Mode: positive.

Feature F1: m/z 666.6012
266.2849 7 C18H36N+
282.2786 9 C18H36NO+
284.2942 11 C18H38NO+
300.2900 5 C18H38NO2+
309.2759 3
311.2938 100 C20H39O2+
339.2900 10 C21H39O3+
367.3179 10
371.3598 3
497.2628 3
554.3381 6
610.4037 4
630.6149 7
631.5652 9 C41H75O4+
648.6264 95
What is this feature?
C41H80NO5+; most likely C41H76O5 as [M+NH4]+. No structure assigned. Class: Glycerolipids. RT 63.8 min.

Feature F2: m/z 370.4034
282.3153 52 C19H40N+
283.3231 8
284.3307 4 C19H42N+
300.3258 41 C19H42NO+
352.3934 2
370.4040 100 C24H52NO+ (precursor)
Identity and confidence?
The ion is C24H52NO+. Class: Organonitrogen compounds. RT 63.9 min.

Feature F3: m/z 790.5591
184.0730 100 C5H15NO4P+
185.0767 12
Which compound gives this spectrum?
C42H81NO10P+; most likely C42H80NO10P as [M+H]+. No structure assigned. Class: Glycerophospholipids. RT 64.1 min.

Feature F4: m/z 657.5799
121.1010 5 C9H13+
131.0853 6 C10H11+
133.1010 5 C10H13+
135.1167 6 C10H15+
145.1009 7 C11H13+
147.1165 5 C11H15+
159.1167 8 C12H15+
161.1322 6 C12H17+
173.1324 7 C13H17+
175.1479 5 C13H19+
187.1478 7 C14H19+
201.1637 23 C15H21+
203.1793 5 C15H23+
213.1635 5 C16H21+
215.1792 19 C16H23+
229.1947 6 C17H25+
295.2415 21 C22H31+
313.2522 100 C22H33O+
331.2628 10 C22H35O2+
387.2887 25 C25H39O3+
389.3045 6 C25H41O3+
657.5767 46 C43H77O4+ (precursor)
Best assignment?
The ion is C43H77O4+. Class: Glycerolipids. RT 64.1 min.

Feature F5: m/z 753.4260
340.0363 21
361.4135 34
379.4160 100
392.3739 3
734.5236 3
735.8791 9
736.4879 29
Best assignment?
Unknown. RT 64.2 min.

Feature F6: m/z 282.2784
95.0852 15 C7H11+
97.1009 28 C7H13+
100.0755 14 C5H10NO+
109.1010 13 C8H13+
111.0803 10 C7H11O+
111.1167 18 C8H15+
114.0912 21 C6H12NO+
121.1011 15 C9H13+
123.1167 8 C9H15+
125.0960 9 C8H13O+
128.1069 15 C7H14NO+
135.1168 23 C10H15+
139.1117 8 C9H15O+
142.1226 11 C8H16NO+
149.1324 20 C11H17+
156.1382 8 C9H18NO+
163.1480 12
177.1637 9
191.1795 7
247.2420 48 C18H31+
265.2523 39 C18H33O+
282.2791 100 C18H36NO+ (precursor)
What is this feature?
[M+H]+ of FA 18:1 amide, C18H35NO; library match, given at the level the spectrum supports. (fatty acid amide). RT 64.3 min.

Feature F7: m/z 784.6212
93.0695 3
95.0851 15 C7H11+
97.1008 6 C7H13+
107.0853 4
109.1009 9 C8H13+
111.1165 4
121.1010 7 C9H13+
123.1166 4 C9H15+
124.9996 5 C2H6O4P+
135.1168 7 C10H15+
146.9816 21
184.0731 100 C5H15NO4P+
294.3151 11 C20H40N+
337.2734 16 C21H37O3+
339.2888 18 C21H39O3+
348.3623 4 C24H46N+
350.3771 5 C24H48N+
365.3050 5 C23H41O3+
392.2921 6 C20H43NO4P+
393.3358 30 C25H45O3+
395.3511 12 C25H47O3+
448.3539 3
Which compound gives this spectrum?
The ion is C45H87NO7P+. Class: Glycerophospholipids. RT 64.5 min.

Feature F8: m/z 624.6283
266.2843 21 C18H36N+
268.2998 12 C18H38N+
284.2946 41 C18H38NO+
302.3050 7 C18H40NO2+
340.3573 22 C22H46NO+
588.6064 7 C40H78NO+
606.6172 100 C40H80NO2+
What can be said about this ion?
Cer 40:0;O2, C40H81NO3, [M+H]+ (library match). Belongs to ceramide. RT 64.5 min.

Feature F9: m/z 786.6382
95.0852 14 C7H11+
97.1009 12 C7H13+
107.0853 4
109.1009 11 C8H13+
111.1166 5 C8H15+
121.1010 9 C9H13+
123.1167 5 C9H15+
124.9997 5 C2H6O4P+
135.1167 9 C10H15+
149.1323 6 C11H17+
184.0732 100 C5H15NO4P+
294.3152 25 C20H40N+
303.3045 3
313.2734 17 C19H37O3+
321.3150 6 C22H41O+
322.3470 5 C22H44N+
339.2888 6 C21H39O3+
367.3204 18 C23H43O3+
376.3937 4 C26H50N+
392.2921 17 C20H43NO4P+
395.3514 91 C25H47O3+
423.3826 12 C27H51O3+
Annotation?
The ion is C45H89NO7P+. Class: Glycerophospholipids. RT 65.3 min.

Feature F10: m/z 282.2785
95.0851 15 C7H11+
97.1008 26 C7H13+
100.0753 13 C5H10NO+
109.1008 14 C8H13+
111.0802 9 C7H11O+
111.1166 18 C8H15+
114.0911 21 C6H12NO+
121.1010 14 C9H13+
123.1165 8 C9H15+
125.0959 9 C8H13O+
128.1067 15 C7H14NO+
135.1167 22 C10H15+
139.1116 10 C9H15O+
142.1225 11 C8H16NO+
149.1323 20 C11H17+
156.1381 7 C9H18NO+
163.1479 12
177.1635 9
191.1793 8
247.2418 51 C18H31+
265.2522 39 C18H33O+
282.2788 100 C18H36NO+ (precursor)
Annotation?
Lipid FA 18:1 amide (C18H35NO, [M+H]+), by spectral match. Belongs to fatty acid amide. RT 65.4 min.

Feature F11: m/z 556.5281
95.0856 9 C7H11+
97.1018 6 C7H13+
115.0751 100 C6H11O2+
133.0851 7
143.1064 49 C8H15O2+
193.9439 5
234.1846 10 C15H24NO+
425.4345 31 C28H57O2+
446.4825 5
451.4500 28 C30H59O2+
479.4814 76 C32H63O2+
501.6012 6
506.9874 7
541.5708 5
546.2435 5
556.5359 17
What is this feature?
Ion formula probably C34H70NO4+. Class: Fatty Acyls. RT 65.6 min.

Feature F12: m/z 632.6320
252.2684 11 C17H34N+
264.2682 100 C18H34N+
282.2789 20 C18H36NO+
292.2997 6 C20H38N+
614.6226 3
632.6299 8 C42H82NO2+ (precursor)
What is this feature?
Level 3: Cer 18:1;O2/24:0 | C42H83NO3 | [M+H-H2O]+. RT 65.6 min.

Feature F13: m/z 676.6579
280.2996 28 C19H38N+
292.2996 100 C20H38N+
310.3100 18 C20H40NO+
658.6487 5 C44H84NO2+
676.6489 13
Identity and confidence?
C44H86NO3+; most likely C44H85NO3 as [M+H]+. No structure assigned. Class: Sphingolipids. RT 66.2 min.

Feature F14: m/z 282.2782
95.0851 8 C7H11+
97.1008 13 C7H13+
100.0754 6 C5H10NO+
109.1009 7 C8H13+
111.0801 4 C7H11O+
111.1166 10 C8H15+
114.0911 9 C6H12NO+
121.1010 6 C9H13+
123.1167 4 C9H15+
125.0960 5 C8H13O+
128.1068 8 C7H14NO+
135.1167 11 C10H15+
139.1116 4 C9H15O+
142.1225 6 C8H16NO+
149.1323 10 C11H17+
156.1382 5 C9H18NO+
163.1479 7
170.1538 4 C10H20NO+
177.1636 4
247.2419 34 C18H31+
265.2523 30 C18H33O+
282.2789 100 C18H36NO+ (precursor)
Best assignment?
Lipid FA 18:1 amide (C18H35NO, [M+H]+), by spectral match. (fatty acid amide). RT 66.4 min.

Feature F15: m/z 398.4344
310.3465 78 C21H44N+
311.3542 8
312.3622 6 C21H46N+
328.3570 57 C21H46NO+
354.4083 3
398.4348 100 C26H56NO+ (precursor)
What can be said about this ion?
The ion is C26H56NO+. RT 66.4 min.

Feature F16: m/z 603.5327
93.0695 23 C7H9+
95.0852 100 C7H11+
97.1009 49 C7H13+
98.9838 11
107.0853 24 C8H11+
109.1009 67 C8H13+
111.0803 6 C7H11O+
111.1166 29 C8H15+
121.1010 69 C9H13+
123.1167 28 C9H15+
125.1324 5 C9H17+
135.1168 68 C10H15+
137.1324 13 C10H17+
149.1324 35 C11H17+
151.1481 12 C11H19+
153.1273 9 C10H17O+
163.1480 17 C12H19+
165.1636 12 C12H21+
177.1637 6 C13H21+
247.2420 27 C18H31+
265.2524 54 C18H33O+
603.5341 98 C39H71O4+ (precursor)
Which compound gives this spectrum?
C39H71O4+; most likely C39H72O5 as [M+H-H2O]+. No structure assigned. Class: Glycerolipids. RT 66.6 min.

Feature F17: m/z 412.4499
282.3151 71 C19H40N+
283.3227 10
284.3304 31 C19H42N+
300.3255 100 C19H42NO+
368.4242 3
412.4503 82 C27H58NO+ (precursor)
What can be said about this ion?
C27H58NO+; most likely C27H58NO as [M]+. No structure assigned. Class: Organonitrogen compounds. RT 66.9 min.

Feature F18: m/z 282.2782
95.0852 8 C7H11+
97.1009 13 C7H13+
100.0754 6 C5H10NO+
109.1009 7 C8H13+
111.0802 5 C7H11O+
111.1166 10 C8H15+
114.0911 11 C6H12NO+
121.1010 7 C9H13+
123.1168 5 C9H15+
125.0959 5 C8H13O+
128.1069 9 C7H14NO+
135.1168 11 C10H15+
139.1116 5 C9H15O+
142.1225 7 C8H16NO+
149.1324 10 C11H17+
156.1381 5 C9H18NO+
163.1481 7
177.1636 5
191.1794 4
247.2420 36 C18H31+
265.2523 31 C18H33O+
282.2791 100 C18H36NO+ (precursor)
Identity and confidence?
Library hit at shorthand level: FA 18:1 amide | C18H35NO | [M+H]+. Belongs to fatty acid amide. RT 67.5 min.

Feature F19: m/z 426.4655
338.3781 90 C23H48N+
339.3831 18
340.3935 9 C23H50N+
356.3889 69 C23H50NO+
357.3919 9
382.4406 4 C26H56N+
426.4668 100 C28H60NO+ (precursor)
Which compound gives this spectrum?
The ion is C28H60NO+. Class: Organonitrogen compounds. RT 68.2 min.

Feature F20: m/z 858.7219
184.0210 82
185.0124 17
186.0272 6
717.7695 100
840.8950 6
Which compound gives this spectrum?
No confident match or formula. RT 68.5 min.

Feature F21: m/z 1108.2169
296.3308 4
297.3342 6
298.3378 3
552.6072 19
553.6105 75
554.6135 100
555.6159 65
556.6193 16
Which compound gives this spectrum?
Unknown. RT 68.5 min.

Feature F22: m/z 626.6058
95.0846 11 C7H11+
109.1010 8 C8H13+
123.1160 6 C9H15+
153.1770 5
187.1689 10 C11H23O2+
241.2160 100 C15H29O2+
255.2314 22 C16H31O2+
269.2470 14 C17H33O2+
272.7952 5
275.9018 6
283.2608 7
292.0308 5
312.1241 6
325.3089 38 C21H41O2+
367.3531 6
369.3730 11 C24H49O2+
395.3864 14 C26H51O2+
409.4036 11 C27H53O2+
423.4186 68 C28H55O2+
543.5917 7
575.2528 6
626.6133 25 C39H80NO4+ (precursor)
What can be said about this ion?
C39H80NO4+; most likely C39H76O4 as [M+NH4]+. No structure assigned. Class: Fatty Acyls. RT 68.6 min.

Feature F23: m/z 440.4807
310.3464 67 C21H44N+
311.3547 3
312.3618 32 C21H46N+
328.3568 100 C21H46NO+
396.4556 3
440.4818 39 C29H62NO+ (precursor)
Annotation?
The ion is C29H62NO+. RT 68.8 min.

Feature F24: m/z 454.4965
282.3154 65 C19H40N+
283.3232 8
284.3307 38 C19H42N+
300.3258 100 C19H42NO+
410.4723 4
454.4979 74 C30H64NO+ (precursor)
Annotation?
C30H64NO+; most likely C30H64NO as [M]+. No structure assigned. RT 69.0 min.

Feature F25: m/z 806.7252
95.0852 15 C7H11+
97.1008 8 C7H13+
109.1009 14 C8H13+
121.1010 13 C9H13+
123.1166 9 C9H15+
135.1167 12 C10H15+
149.1323 6 C11H17+
184.0731 100
185.0767 21
186.0775 7
237.2211 9 C16H29O+
251.2370 7 C17H31O+
265.2520 6 C18H33O+
507.4402 38 C32H59O4+
521.4561 43 C33H61O4+
533.4556 19 C34H61O4+
535.4711 69 C34H63O4+
547.4714 17 C35H63O4+
549.4869 26 C35H65O4+
561.4873 40 C36H65O4+
563.5029 12 C36H67O4+
589.5189 11 C38H69O4+
Identity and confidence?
Lipid: TG 47:2 (C50H92O6, [M+NH4]+). RT 69.3 min.

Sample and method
Species: Homo sapiens
Instrument: LTQ Orbitrap Velos
Preparation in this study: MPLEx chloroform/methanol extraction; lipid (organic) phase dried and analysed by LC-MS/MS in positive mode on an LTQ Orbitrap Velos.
Treatment: mock infection
Method: lipidomics, positive mode
Time: 18 hours
Material: Calu-3 2B4 cells
Data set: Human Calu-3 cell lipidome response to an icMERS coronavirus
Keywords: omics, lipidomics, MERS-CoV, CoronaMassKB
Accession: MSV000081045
